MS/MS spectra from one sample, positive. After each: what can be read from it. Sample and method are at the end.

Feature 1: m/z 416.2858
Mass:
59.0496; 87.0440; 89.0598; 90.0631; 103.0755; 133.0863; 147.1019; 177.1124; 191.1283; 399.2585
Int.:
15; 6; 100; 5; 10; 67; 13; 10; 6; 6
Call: Ion C18H42NO9+, likely [M+NH4]+ of C18H38O9; structure open. Likely class: Organooxygen compounds. tR 2.7 min.
Chance of each structure for C18H38O9 [M+NH4]+: CC(O)COC(C)COCCOCCOCCOCCOCCOCCO (in silico) 0.13; COCCOCCOCCOCCOCCOCCOCCOCCCO 0.05; COCCOCCOCCOCCOCCOCCOCCOCCOC 0.05; CC(CO)OCC(C)OCCOCCOCCOCCOCCOCCO (in silico) 0.03; other 0.74
Peaks: 399.2585 C18H39O9+ (loss of NH3); 191.1283 C9H19O4+; 177.1124 C8H17O4+; 147.1019 C7H15O3+; 133.0863 C6H13O3+; 103.0755 C5H11O2+; 89.0598 C4H9O2+; 87.0440 C4H7O2+; 59.0496 C3H7O+

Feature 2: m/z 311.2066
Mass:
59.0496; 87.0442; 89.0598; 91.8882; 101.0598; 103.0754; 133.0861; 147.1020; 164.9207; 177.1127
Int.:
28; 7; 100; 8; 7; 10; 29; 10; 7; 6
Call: Ion C14H31O7+, likely [M+H]+ of C14H30O7; structure open. Likely class: Organooxygen compounds. tR 2.5 min.
Chance of each structure for C14H30O7 [M+H]+: CC(O)COC(C)COCCOCCOCCOCCO (in silico) 0.08; CC(CO)OCC(C)OCCOCCOCCOCCO (in silico) 0.07; CC(O)COCCOCCOCCOCCOCC(C)O (in silico) 0.03; other 0.82
Peaks: 177.1127 C8H17O4+; 147.1020 C7H15O3+; 133.0861 C6H13O3+; 103.0754 C5H11O2+; 101.0598 C5H9O2+; 89.0598 C4H9O2+; 87.0442 C4H7O2+; 59.0496 C3H7O+

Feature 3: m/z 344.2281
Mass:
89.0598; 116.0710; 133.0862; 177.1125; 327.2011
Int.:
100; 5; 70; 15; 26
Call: [M+NH4]+ of C14H30O8: heptaethylene glycol, OCCOCCOCCOCCOCCOCCOCCO, or an isomer much like it. Likely class: Organooxygen compounds. tR 2.2 min.
Chance of each structure for C14H30O8 [M+NH4]+: heptaethylene glycol, OCCOCCOCCOCCOCCOCCOCCO 0.48; other 0.52
Peaks: 327.2011 C14H31O8+ (loss of NH3); 177.1125 C8H17O4+; 133.0862 C6H13O3+; 89.0598 C4H9O2+

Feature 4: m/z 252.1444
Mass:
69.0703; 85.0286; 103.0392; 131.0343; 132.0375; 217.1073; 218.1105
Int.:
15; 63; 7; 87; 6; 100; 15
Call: Ion C10H22NO6+, likely [M+NH4]+ of C10H18O6; structure open. tR 2.1 min.
Peaks: 217.1073 C10H17O5+ (loss of H2O + NH3); 131.0343 C5H7O4+; 103.0392 C4H7O3+; 85.0286 C4H5O2+; 69.0703 C5H9+

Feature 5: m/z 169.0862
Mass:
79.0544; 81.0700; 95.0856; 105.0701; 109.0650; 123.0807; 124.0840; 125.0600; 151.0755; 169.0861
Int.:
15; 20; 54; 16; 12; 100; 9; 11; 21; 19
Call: Level 3: related to the [M+H]+ ion of Terrein, CCCC1CC(=O)C(=O)C1=O, with +CH2 (+14.0157 Da). Likely C9H12O3, observed as [M+H]+. Reads as one more CH2 (methylated form or homolog). The formula is firmer than the structure. tR 1.7 min.
Peaks: 169.0861 C9H13O3+ precursor; 151.0755 C9H11O2+ (loss of H2O); 125.0600 C7H9O2+ (loss of C2H4O); 123.0807 C8H11O+ (loss of CH2O2); 109.0650 C7H9O+ (loss of C2H4O2); 105.0701 C8H9+ (loss of CH2O2 + H2O); 95.0856 C7H11+ (loss of C2H2O3); 81.0700 C6H9+ (loss of C3H4O3); 79.0544 C6H7+ (loss of C3H6O3)

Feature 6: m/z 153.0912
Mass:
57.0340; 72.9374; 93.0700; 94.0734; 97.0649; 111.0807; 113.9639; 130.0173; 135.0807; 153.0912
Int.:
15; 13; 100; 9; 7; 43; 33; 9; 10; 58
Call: Ion formula C9H13O2+; adduct and structure open. tR 2.1 min.
Peaks: 153.0912 C9H13O2+ precursor; 135.0807 C9H11O+ (loss of H2O); 111.0807 C7H11O+ (loss of C2H2O); 97.0649 C6H9O+ (loss of C3H4O); 93.0700 C7H9+ (loss of C2H4O2); 57.0340 C3H5O+ (loss of C6H8O)

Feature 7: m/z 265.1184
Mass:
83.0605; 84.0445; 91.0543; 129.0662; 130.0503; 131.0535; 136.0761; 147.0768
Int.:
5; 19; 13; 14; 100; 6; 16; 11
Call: Putatively Phenylacetylglutamine (C13H16N2O4, [M+H]+): NC(=O)CCC(NC(=O)Cc1ccccc1)C(=O)O. Class: Organic acids and derivatives / Carboxylic acids and derivatives. tR 1.9 min.
Peaks: 147.0768 C5H11N2O3+; 136.0761 C8H10NO+; 130.0503 C5H8NO3+; 129.0662 C5H9N2O2+; 91.0543 C7H7+ benzyl/tropylium; 84.0445 C4H6NO+; 83.0605 C4H7N2+

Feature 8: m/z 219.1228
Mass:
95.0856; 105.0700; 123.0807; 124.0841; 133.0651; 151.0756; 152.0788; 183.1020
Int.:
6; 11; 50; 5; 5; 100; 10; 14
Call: Ion C10H19O5+, likely [M+H]+ of C10H18O5; structure open. Likely class: Hydroxy acids and derivatives. tR 2.6 min.
Peaks: 183.1020 C10H15O3+ (loss of 2 H2O); 151.0756 C9H11O2+ (loss of CH8O3); 133.0651 C9H9O+ (loss of CH10O4); 123.0807 C8H11O+ (loss of C2H8O4); 105.0700 C8H9+; 95.0856 C7H11+

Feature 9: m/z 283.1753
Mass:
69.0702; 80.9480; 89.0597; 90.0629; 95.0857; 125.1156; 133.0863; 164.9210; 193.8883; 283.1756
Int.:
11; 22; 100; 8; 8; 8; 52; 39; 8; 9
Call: [M+H]+ of C12H26O7: Hexaethylene glycol, OCCOCCOCCOCCOCCOCCO. tR 1.8 min.
Chance of each structure for C12H26O7 [M+H]+: Hexaethylene glycol, OCCOCCOCCOCCOCCOCCO 0.92; other 0.08
Peaks: 283.1756 C12H27O7+ precursor; 133.0863 C6H13O3+; 95.0857 C7H11+; 89.0597 C4H9O2+; 69.0702 C5H9+

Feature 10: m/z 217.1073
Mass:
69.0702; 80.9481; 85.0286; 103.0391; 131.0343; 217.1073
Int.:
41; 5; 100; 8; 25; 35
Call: Ion formula probably C10H17O5+. tR 2.1 min.
Peaks: 217.1073 C10H17O5+ precursor; 131.0343 C5H7O4+ (loss of C5H10O); 103.0391 C4H7O3+; 85.0286 C4H5O2+; 69.0702 C5H9+

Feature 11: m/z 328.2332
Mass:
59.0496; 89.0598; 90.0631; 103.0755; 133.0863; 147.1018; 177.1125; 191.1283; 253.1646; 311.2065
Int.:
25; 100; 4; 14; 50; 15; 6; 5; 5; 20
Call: Ion C14H34NO7+, likely [M+NH4]+ of C14H30O7; structure open. Likely class: Organooxygen compounds. tR 2.5 min.
Chance of each structure for C14H30O7 [M+NH4]+: OCCCOCCOCCOCCOCCOCCCO 0.10; OCCCOCCCOCCOCCOCCOCCO (in silico) 0.05; CC(O)COC(C)COCCOCCOCCOCCO (in silico) 0.04; other 0.81
Peaks: 311.2065 C14H31O7+ (loss of NH3); 253.1646 C11H25O6+ (loss of C3H9NO); 177.1125 C8H17O4+; 147.1018 C7H15O3+; 133.0863 C6H13O3+; 103.0755 C5H11O2+; 89.0598 C4H9O2+; 59.0496 C3H7O+

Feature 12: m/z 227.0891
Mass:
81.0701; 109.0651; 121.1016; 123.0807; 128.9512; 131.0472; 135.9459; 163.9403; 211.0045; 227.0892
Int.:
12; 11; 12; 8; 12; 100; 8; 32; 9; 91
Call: Ion C9H16NaO5+, likely [M+Na]+ of C9H16O5; structure open. This ion alone may not settle the call. tR 2.2 min.
Peaks: 227.0892 C9H16NaO5+ precursor; 123.0807 C8H11O+; 109.0651 C7H9O+; 81.0701 C6H9+

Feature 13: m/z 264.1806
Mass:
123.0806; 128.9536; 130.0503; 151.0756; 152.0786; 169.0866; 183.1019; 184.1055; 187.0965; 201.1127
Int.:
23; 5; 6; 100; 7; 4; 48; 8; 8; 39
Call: Ion C12H26NO5+, likely [M+NH4]+ of C12H22O5; structure open. tR 2.6 min.
Peaks: 201.1127 C10H17O4+ (loss of C2H9NO); 187.0965 C9H15O4+ (loss of C3H11NO); 183.1019 C10H15O3+ (loss of C2H11NO2); 169.0866 C9H13O3+ (loss of C3H13NO2); 151.0756 C9H11O2+; 123.0806 C8H11O+

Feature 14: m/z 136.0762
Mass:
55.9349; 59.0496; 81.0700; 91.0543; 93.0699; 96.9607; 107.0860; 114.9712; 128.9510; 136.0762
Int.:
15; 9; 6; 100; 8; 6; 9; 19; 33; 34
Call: Ion formula C8H10NO+; adduct and structure open. tR 1.9 min.
Peaks: 136.0762 C8H10NO+ precursor; 93.0699 C7H9+ (loss of HNCO); 91.0543 C7H7+ (loss of CH3NO); 81.0700 C6H9+ (loss of C2HNO); 59.0496 C3H7O+ (loss of C5H3N)

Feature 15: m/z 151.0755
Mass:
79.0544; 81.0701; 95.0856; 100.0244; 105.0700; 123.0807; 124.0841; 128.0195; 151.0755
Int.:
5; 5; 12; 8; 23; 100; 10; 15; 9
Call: Ion formula C9H11O2+; adduct and structure open. Possibly formed in the source. tR 2.6 min.
Peaks: 151.0755 C9H11O2+ precursor; 123.0807 C8H11O+ (loss of CO); 105.0700 C8H9+ (loss of CH2O2); 95.0856 C7H11+ (loss of C2O2); 81.0701 C6H9+ (loss of C3H2O2); 79.0544 C6H7+ (loss of C3H4O2)

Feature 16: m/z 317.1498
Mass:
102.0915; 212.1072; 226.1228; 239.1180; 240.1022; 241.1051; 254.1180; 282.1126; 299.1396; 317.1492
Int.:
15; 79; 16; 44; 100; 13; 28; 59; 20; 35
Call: Ion formula probably C17H21N2O4+. tR 2.1 min.
Peaks: 317.1492 C17H21N2O4+ precursor; 299.1396 C17H19N2O3+ (loss of H2O); 282.1126 C17H16NO3+ (loss of H2O + NH3); 254.1180 C16H16NO2+ (loss of CH5NO2); 240.1022 C15H14NO2+ (loss of C2H7NO2); 239.1180 C15H15N2O+ (loss of C2H6O3); 226.1228 C15H16NO+ (loss of C2H5NO3); 212.1072 C14H14NO+; 102.0915 C5H12NO+

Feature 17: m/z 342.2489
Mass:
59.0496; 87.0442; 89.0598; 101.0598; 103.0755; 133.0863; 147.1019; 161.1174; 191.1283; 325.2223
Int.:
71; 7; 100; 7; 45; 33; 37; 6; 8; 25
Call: Ion C15H36NO7+, likely [M+NH4]+ of C15H32O7; structure open. Likely class: Organooxygen compounds. tR 2.7 min.
Chance of each structure for C15H32O7 [M+NH4]+: CCOCCOCCOCCOCCOCCOCCOC 0.11; COCCOCCCOCCOCCOCCOCCOC (in silico) 0.08; OCCCOCCCOCCCOCCOCCOCCO (in silico) 0.03; other 0.78
Peaks: 325.2223 C15H33O7+ (loss of NH3); 161.1174 C8H17O3+; 147.1019 C7H15O3+; 133.0863 C6H13O3+; 103.0755 C5H11O2+; 101.0598 C5H9O2+; 89.0598 C4H9O2+; 87.0442 C4H7O2+; 59.0496 C3H7O+

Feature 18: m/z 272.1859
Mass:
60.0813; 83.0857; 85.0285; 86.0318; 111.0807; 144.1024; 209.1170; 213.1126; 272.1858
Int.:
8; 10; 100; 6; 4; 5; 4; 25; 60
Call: acylcarnitine; CAR 7:1; C14H25NO4; [M+H]+. tR 2.6 min.
Peaks: 272.1858 C14H26NO4+ precursor; 213.1126 C11H17O4+ (loss of C3H9N); 209.1170 C12H17O3+ (loss of C2H9NO); 144.1024 C7H14NO2+; 111.0807 C7H11O+; 85.0285 C4H5O2+; 83.0857 C6H11+; 60.0813 C3H10N+

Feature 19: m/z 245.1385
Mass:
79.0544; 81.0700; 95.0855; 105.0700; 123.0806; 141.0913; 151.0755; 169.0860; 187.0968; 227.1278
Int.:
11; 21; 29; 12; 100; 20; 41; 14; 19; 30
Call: Ion C12H21O5+, likely [M+H]+ of C12H20O5; structure open. tR 2.5 min.
Peaks: 227.1278 C12H19O4+ (loss of H2O); 187.0968 C9H15O4+ (loss of C3H6O); 169.0860 C9H13O3+ (loss of C3H8O2); 151.0755 C9H11O2+ (loss of C3H10O3); 141.0913 C8H13O2+; 123.0806 C8H11O+; 105.0700 C8H9+; 95.0855 C7H11+; 81.0700 C6H9+; 79.0544 C6H7+

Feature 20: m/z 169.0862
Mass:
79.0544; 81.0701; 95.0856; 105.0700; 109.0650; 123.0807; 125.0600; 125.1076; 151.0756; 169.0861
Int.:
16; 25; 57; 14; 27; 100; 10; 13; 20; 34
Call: Ion formula C9H13O3+; adduct and structure open. tR 2.6 min.
Peaks: 169.0861 C9H13O3+ precursor; 151.0756 C9H11O2+ (loss of H2O); 125.0600 C7H9O2+ (loss of C2H4O); 123.0807 C8H11O+ (loss of CH2O2); 109.0650 C7H9O+ (loss of C2H4O2); 105.0700 C8H9+ (loss of CH2O2 + H2O); 95.0856 C7H11+ (loss of C2H2O3); 81.0701 C6H9+ (loss of C3H4O3); 79.0544 C6H7+ (loss of C3H6O3)

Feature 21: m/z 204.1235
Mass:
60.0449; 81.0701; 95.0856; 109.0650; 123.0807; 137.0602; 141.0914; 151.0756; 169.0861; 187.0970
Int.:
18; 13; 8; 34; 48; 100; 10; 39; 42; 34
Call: Ion formula C9H18NO4+; adduct and structure open. tR 2.2 min.
Peaks: 187.0970 C9H15O4+ (loss of NH3); 169.0861 C9H13O3+ (loss of H2O + NH3); 151.0756 C9H11O2+ (loss of 2 H2O + NH3); 141.0914 C8H13O2+ (loss of CH5NO2); 137.0602 C8H9O2+ (loss of CH9NO2); 123.0807 C8H11O+ (loss of CH7NO3); 109.0650 C7H9O+ (loss of C2H9NO3); 95.0856 C7H11+; 81.0701 C6H9+

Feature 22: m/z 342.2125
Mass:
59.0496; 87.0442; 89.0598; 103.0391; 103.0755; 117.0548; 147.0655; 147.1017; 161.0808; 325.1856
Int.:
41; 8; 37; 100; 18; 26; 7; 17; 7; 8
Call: Ion C14H32NO8+, likely [M+NH4]+ of C14H28O8; structure open. Likely class: Carboxylic acids and derivatives. tR 2.6 min.
Chance of each structure for C14H28O8 [M+NH4]+: COCCOCCOCCOCCOCCOCC(=O)OC 0.48; COCCOCCOCCOCCOCCOCCC(=O)O 0.04; other 0.48
Peaks: 325.1856 C14H29O8+ (loss of NH3); 161.0808 C7H13O4+; 147.1017 C7H15O3+; 147.0655 C6H11O4+; 117.0548 C5H9O3+; 103.0755 C5H11O2+; 103.0391 C4H7O3+; 89.0598 C4H9O2+; 87.0442 C4H7O2+; 59.0496 C3H7O+

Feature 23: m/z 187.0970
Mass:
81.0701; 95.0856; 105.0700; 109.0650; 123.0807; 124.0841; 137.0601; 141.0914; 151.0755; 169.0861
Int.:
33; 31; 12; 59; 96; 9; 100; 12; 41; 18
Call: Ion formula C9H15O4+; adduct and structure open. Possibly an in-source product of scan 21. tR 2.2 min.
Peaks: 169.0861 C9H13O3+ (loss of H2O); 151.0755 C9H11O2+ (loss of 2 H2O); 141.0914 C8H13O2+ (loss of CH2O2); 137.0601 C8H9O2+ (loss of CH6O2); 123.0807 C8H11O+ (loss of CH2O2 + H2O); 109.0650 C7H9O+ (loss of C2H6O3); 105.0700 C8H9+ (loss of CH6O4); 95.0856 C7H11+ (loss of C2H4O4); 81.0701 C6H9+

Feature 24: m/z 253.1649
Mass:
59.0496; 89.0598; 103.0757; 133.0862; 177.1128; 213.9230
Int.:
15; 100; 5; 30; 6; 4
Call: Ion C11H25O6+, likely [M+H]+ of C11H24O6; structure open. Likely class: Organooxygen compounds. tR 1.9 min.
Chance of each structure for C11H24O6 [M+H]+: CC(CO)OCCOCCOCCOCCO (in silico) 0.11; other 0.89
Peaks: 177.1128 C8H17O4+ (loss of C3H8O2); 133.0862 C6H13O3+; 103.0757 C5H11O2+; 89.0598 C4H9O2+; 59.0496 C3H7O+

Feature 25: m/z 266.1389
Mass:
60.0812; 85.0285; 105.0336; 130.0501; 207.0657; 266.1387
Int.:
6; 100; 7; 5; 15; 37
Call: Benzoyl-carnitine, C14H20NO4, [M]+, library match (level 2). SMILES C[N+](C)(C)CC(CC(=O)O)OC(=O)c1ccccc1. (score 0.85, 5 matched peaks). tR 2.2 min.
Peaks: 266.1387 C14H20NO4+ precursor; 207.0657 C11H11O4+ (loss of C3H9N); 105.0336 C7H5O+ benzoyl; 85.0285 C4H5O2+ acylcarnitine marker; 60.0812 C3H10N+ protonated trimethylamine

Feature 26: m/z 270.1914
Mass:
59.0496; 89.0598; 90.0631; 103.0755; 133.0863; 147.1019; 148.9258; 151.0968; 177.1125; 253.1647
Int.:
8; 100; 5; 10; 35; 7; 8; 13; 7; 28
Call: Ion C11H28NO6+, likely [M+NH4]+ of C11H24O6; structure open. Likely class: Organooxygen compounds. tR 1.9 min.
Chance of each structure for C11H24O6 [M+NH4]+: CC(CO)OCCOCCOCCOCCO (in silico) 0.10; CC(O)COCCOCCOCCOCCO 0.10; 2,5,8,11,14-Pentaoxahexadecan-16-ol, COCCOCCOCCOCCOCCO 0.07; other 0.73
Peaks: 253.1647 C11H25O6+ (loss of NH3); 177.1125 C8H17O4+ (loss of C3H11NO2); 151.0968 C6H15O4+; 147.1019 C7H15O3+; 133.0863 C6H13O3+; 103.0755 C5H11O2+; 89.0598 C4H9O2+; 59.0496 C3H7O+

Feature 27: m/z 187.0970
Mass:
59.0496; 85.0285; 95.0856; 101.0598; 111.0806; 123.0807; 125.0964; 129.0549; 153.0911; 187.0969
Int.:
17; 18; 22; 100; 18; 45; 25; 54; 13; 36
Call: Ion formula probably C9H15O4+. tR 2.5 min.
Peaks: 187.0969 C9H15O4+ precursor; 129.0549 C6H9O3+ (loss of C3H6O); 125.0964 C8H13O+ (loss of CH2O3); 123.0807 C8H11O+ (loss of CH2O2 + H2O); 111.0806 C7H11O+ (loss of C2H4O3); 101.0598 C5H9O2+ (loss of C4H6O2); 95.0856 C7H11+ (loss of C2H4O4); 85.0285 C4H5O2+; 59.0496 C3H7O+

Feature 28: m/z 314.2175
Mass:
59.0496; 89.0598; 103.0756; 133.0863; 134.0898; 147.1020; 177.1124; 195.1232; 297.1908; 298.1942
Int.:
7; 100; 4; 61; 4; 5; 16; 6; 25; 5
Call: Ion C13H32NO7+, likely [M+NH4]+ of C13H28O7; structure open. Likely class: Organooxygen compounds. tR 2.3 min.
Chance of each structure for C13H28O7 [M+NH4]+: hexaethylene glycol monomethyl ether, COCCOCCOCCOCCOCCOCCO 0.30; OCCCOCCOCCOCCOCCOCCO 0.25; CC(O)COCCOCCOCCOCCOCCO 0.07; other 0.38
Peaks: 297.1908 C13H29O7+ (loss of NH3); 195.1232 C8H19O5+; 147.1020 C7H15O3+; 133.0863 C6H13O3+; 103.0756 C5H11O2+; 89.0598 C4H9O2+; 59.0496 C3H7O+

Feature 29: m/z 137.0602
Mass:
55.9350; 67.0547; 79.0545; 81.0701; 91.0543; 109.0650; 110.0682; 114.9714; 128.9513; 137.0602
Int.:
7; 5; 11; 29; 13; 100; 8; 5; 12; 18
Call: Ion formula C8H9O2+; adduct and structure open. tR 2.2 min.
Peaks: 137.0602 C8H9O2+ precursor; 109.0650 C7H9O+ (loss of CO); 91.0543 C7H7+ (loss of CH2O2); 81.0701 C6H9+ (loss of C2O2); 79.0545 C6H7+ (loss of C2H2O2); 67.0547 C5H7+ (loss of C3H2O2)

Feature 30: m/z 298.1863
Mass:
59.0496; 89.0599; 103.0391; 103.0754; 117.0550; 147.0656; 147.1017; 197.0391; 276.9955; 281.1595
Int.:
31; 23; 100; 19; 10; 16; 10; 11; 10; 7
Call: Ion C12H28NO7+, likely [M+NH4]+ of C12H24O7; structure open. tR 2.4 min.
Chance of each structure for C12H24O7 [M+NH4]+: COCCOCCOCCOCCOCC(=O)OC 0.25; COCCOCCOCCOCC(=O)OCCOC (in silico) 0.07; other 0.68
Peaks: 281.1595 C12H25O7+ (loss of NH3); 147.1017 C7H15O3+; 147.0656 C6H11O4+; 117.0550 C5H9O3+; 103.0754 C5H11O2+; 103.0391 C4H7O3+; 89.0599 C4H9O2+; 59.0496 C3H7O+

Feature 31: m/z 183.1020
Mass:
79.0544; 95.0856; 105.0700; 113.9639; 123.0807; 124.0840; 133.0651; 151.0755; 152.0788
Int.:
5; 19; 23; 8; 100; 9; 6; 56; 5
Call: Ion formula C10H15O3+; adduct and structure open. Possibly formed in the source. tR 2.6 min.
Peaks: 151.0755 C9H11O2+ (loss of CH4O); 133.0651 C9H9O+ (loss of CH6O2); 123.0807 C8H11O+ (loss of C2H4O2); 105.0700 C8H9+ (loss of C2H6O3); 95.0856 C7H11+ (loss of C3H4O3); 79.0544 C6H7+

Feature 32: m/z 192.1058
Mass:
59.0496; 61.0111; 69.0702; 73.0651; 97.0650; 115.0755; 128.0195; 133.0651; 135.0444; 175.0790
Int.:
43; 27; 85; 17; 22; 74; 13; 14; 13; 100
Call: Ion formula C8H18NO2S+; adduct and structure open. tR 2.0 min.
Peaks: 175.0790 C8H15O2S+ (loss of NH3); 115.0755 C6H11O2+ (loss of C2H7NS); 97.0650 C6H9O+ (loss of C2H9NOS); 73.0651 C4H9O+; 69.0702 C5H9+; 61.0111 C2H5S+; 59.0496 C3H7O+

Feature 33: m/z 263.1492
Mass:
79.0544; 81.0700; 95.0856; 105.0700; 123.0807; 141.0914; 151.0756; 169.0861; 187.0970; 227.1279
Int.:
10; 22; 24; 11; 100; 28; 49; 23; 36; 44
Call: Ion C12H23O6+, likely [M+H]+ of C12H22O6; structure open. tR 2.5 min.
Peaks: 227.1279 C12H19O4+ (loss of 2 H2O); 187.0970 C9H15O4+ (loss of C3H8O2); 169.0861 C9H13O3+ (loss of C3H10O3); 151.0756 C9H11O2+; 141.0914 C8H13O2+; 123.0807 C8H11O+; 105.0700 C8H9+; 95.0856 C7H11+; 81.0700 C6H9+; 79.0544 C6H7+

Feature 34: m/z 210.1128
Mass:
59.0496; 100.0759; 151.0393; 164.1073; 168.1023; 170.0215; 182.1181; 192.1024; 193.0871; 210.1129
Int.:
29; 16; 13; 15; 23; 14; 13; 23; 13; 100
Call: Ion formula C11H16NO3+; adduct and structure open. tR 2.2 min.
Peaks: 210.1129 C11H16NO3+ precursor; 193.0871 C11H13O3+ (loss of NH3); 192.1024 C11H14NO2+ (loss of H2O); 182.1181 C10H16NO2+ (loss of CO); 168.1023 C9H14NO2+ (loss of C2H2O); 164.1073 C10H14NO+ (loss of CH2O2); 151.0393 C8H7O3+ (loss of C3H9N); 100.0759 C5H10NO+; 59.0496 C3H7O+

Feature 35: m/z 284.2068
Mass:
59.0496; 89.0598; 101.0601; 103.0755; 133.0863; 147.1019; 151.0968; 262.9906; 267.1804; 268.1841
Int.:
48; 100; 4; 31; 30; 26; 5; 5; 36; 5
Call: Ion C12H30NO6+, likely [M+NH4]+ of C12H26O6; structure open. Likely class: Organooxygen compounds. tR 2.3 min.
Chance of each structure for C12H26O6 [M+NH4]+: CC(CO)OCC(C)OCCOCCOCCO (in silico) 0.05; CC(O)COC(C)COCCOCCOCCO (in silico) 0.05; COCCOCCOCCOCCOC(C)CO 0.03; other 0.87
Peaks: 267.1804 C12H27O6+ (loss of NH3); 151.0968 C6H15O4+; 147.1019 C7H15O3+; 133.0863 C6H13O3+; 103.0755 C5H11O2+; 101.0601 C5H9O2+; 89.0598 C4H9O2+; 59.0496 C3H7O+

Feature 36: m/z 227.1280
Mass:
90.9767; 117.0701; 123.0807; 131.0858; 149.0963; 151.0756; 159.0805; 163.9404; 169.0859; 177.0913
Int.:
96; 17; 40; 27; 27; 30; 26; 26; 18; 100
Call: Ion C12H19O4+, likely [M+H]+ of C12H18O4; structure open. tR 2.4 min.
Chance of each structure for C12H18O4 [M+H]+: methyl 6-(3-hydroxy-5-oxocyclopenten-1-yl)hexanoate, COC(=O)CCCCCC1=CC(O)CC1=O 0.11; other 0.89
Peaks: 177.0913 C11H13O2+ (loss of CH6O2); 169.0859 C9H13O3+ (loss of C3H6O); 159.0805 C11H11O+ (loss of CH8O3); 151.0756 C9H11O2+ (loss of C3H8O2); 149.0963 C10H13O+ (loss of C2H6O3); 131.0858 C10H11+ (loss of C2H8O4); 123.0807 C8H11O+; 117.0701 C9H9+

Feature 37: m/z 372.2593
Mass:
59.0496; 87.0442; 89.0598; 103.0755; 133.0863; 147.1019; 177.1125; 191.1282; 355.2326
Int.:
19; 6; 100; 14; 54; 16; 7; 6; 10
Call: Ion C16H38NO8+, likely [M+NH4]+ of C16H34O8; structure open. Likely class: Organooxygen compounds. tR 2.6 min.
Chance of each structure for C16H34O8 [M+NH4]+: COCCOCCOCCOCCOCCOCCOCCOC 0.08; CC(O)COC(C)COCCOCCOCCOCCOCCO (in silico) 0.06; OCCCOCCOCCOCCOCCOCCOCCCO 0.04; other 0.82
Peaks: 355.2326 C16H35O8+ (loss of NH3); 191.1282 C9H19O4+; 177.1125 C8H17O4+; 147.1019 C7H15O3+; 133.0863 C6H13O3+; 103.0755 C5H11O2+; 89.0598 C4H9O2+; 87.0442 C4H7O2+; 59.0496 C3H7O+

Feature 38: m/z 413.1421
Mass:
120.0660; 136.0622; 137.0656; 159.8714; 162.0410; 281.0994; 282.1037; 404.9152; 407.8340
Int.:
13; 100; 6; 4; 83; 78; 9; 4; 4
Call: Putatively N6-Threonylcarbamoyladenosine (C15H20N6O8, [M+H]+): CC(O)C(NC(=O)Nc1ncnc2c1ncn2C1OC(CO)C(O)C1O)C(=O)O. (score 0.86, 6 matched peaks). tR 2.1 min.
Peaks: 281.0994 C10H13N6O4+; 162.0410 C6H4N5O+; 136.0622 C5H6N5+ protonated adenine; 120.0660 C4H10NO3+

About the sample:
Species: Homo sapiens
MS platform: Q Exactive
Study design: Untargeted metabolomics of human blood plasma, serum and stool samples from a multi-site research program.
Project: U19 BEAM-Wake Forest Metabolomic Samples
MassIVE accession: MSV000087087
